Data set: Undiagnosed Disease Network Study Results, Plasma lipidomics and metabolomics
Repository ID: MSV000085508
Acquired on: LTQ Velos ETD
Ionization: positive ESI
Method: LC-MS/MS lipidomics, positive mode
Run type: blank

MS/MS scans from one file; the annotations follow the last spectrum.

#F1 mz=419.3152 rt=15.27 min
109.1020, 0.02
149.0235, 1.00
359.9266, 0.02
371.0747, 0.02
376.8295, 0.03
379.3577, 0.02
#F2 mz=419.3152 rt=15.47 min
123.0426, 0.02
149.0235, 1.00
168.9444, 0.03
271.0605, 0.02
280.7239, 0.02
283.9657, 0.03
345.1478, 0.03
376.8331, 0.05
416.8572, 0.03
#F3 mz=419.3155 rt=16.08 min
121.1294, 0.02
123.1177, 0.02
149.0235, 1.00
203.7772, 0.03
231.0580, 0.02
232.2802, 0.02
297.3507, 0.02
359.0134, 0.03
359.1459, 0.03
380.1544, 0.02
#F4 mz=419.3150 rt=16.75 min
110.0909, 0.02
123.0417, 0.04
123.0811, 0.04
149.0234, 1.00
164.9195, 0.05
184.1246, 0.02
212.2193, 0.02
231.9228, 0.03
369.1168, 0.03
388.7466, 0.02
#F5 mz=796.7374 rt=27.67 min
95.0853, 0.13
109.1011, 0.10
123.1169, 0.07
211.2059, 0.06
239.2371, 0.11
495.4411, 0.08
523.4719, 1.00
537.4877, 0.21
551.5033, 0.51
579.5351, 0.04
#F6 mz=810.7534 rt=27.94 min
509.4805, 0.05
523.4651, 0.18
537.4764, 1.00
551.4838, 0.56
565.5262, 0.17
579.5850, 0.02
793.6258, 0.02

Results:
F1 (419.3152): The ion is C26H43O4+. Class: Benzene and substituted derivatives. Confidence 0.97.
Candidates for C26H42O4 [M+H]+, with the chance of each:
0.15 Diisononyl phthalate, CC(C)CCCCCCOC(=O)c1ccccc1C(=O)OCCCCCCC(C)C
0.05 Octyl decyl phthalate, CCCCCCCCCCOC(=O)c1ccccc1C(=O)OCCCCCCCC
0.03 Di(2-nonyl) phthalate, CCCCCCCC(C)OC(=O)c1ccccc1C(=O)OC(C)CCCCCCC
0.03 Dinonyl phthalate, CCCCCCCCCOC(=O)c1ccccc1C(=O)OCCCCCCCCC
0.74 something else
Fragment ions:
149.0235: C8H5O3+
F2 (419.3152): The ion is C26H43O4+. Class: Benzene and substituted derivatives.
Candidates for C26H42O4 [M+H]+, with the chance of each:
0.15 Diisononyl phthalate, CC(C)CCCCCCOC(=O)c1ccccc1C(=O)OCCCCCCC(C)C
0.05 Octyl decyl phthalate, CCCCCCCCCCOC(=O)c1ccccc1C(=O)OCCCCCCCC
0.04 Dinonyl phthalate, CCCCCCCCCOC(=O)c1ccccc1C(=O)OCCCCCCCCC
0.76 something else
Fragment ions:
149.0235: C8H5O3+
F3 (419.3155): The ion is C26H43O4+. Class: Benzene and substituted derivatives.
Candidates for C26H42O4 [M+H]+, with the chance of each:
0.15 Diisononyl phthalate, CC(C)CCCCCCOC(=O)c1ccccc1C(=O)OCCCCCCC(C)C
0.05 Octyl decyl phthalate, CCCCCCCCCCOC(=O)c1ccccc1C(=O)OCCCCCCCC
0.04 Di(2-nonyl) phthalate, CCCCCCCC(C)OC(=O)c1ccccc1C(=O)OC(C)CCCCCCC
0.03 Dinonyl phthalate, CCCCCCCCCOC(=O)c1ccccc1C(=O)OCCCCCCCCC
0.73 something else
Fragment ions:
149.0235: C8H5O3+
F4 (419.3150): The ion is C26H43O4+.
Candidates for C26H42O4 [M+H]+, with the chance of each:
0.13 Diisononyl phthalate, CC(C)CCCCCCOC(=O)c1ccccc1C(=O)OCCCCCCC(C)C
0.04 Octyl decyl phthalate, CCCCCCCCCCOC(=O)c1ccccc1C(=O)OCCCCCCCC
0.04 Di(2-nonyl) phthalate, CCCCCCCC(C)OC(=O)c1ccccc1C(=O)OC(C)CCCCCCC
0.79 something else
Fragment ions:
149.0234: C8H5O3+
F5 (796.7374): Level 3: TG 46:0 | C49H94O6 | [M+NH4]+.
Fragment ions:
95.0853: C7H11+
109.1011: C8H13+
123.1169: C9H15+
211.2059: C14H27O+
239.2371: C16H31O+
495.4411: C31H59O4+
523.4719: C33H63O4+
537.4877: C34H65O4+
551.5033: C35H67O4+
579.5351: C37H71O4+
F6 (810.7534): The ion is C50H100NO6+. Class: Glycerolipids.
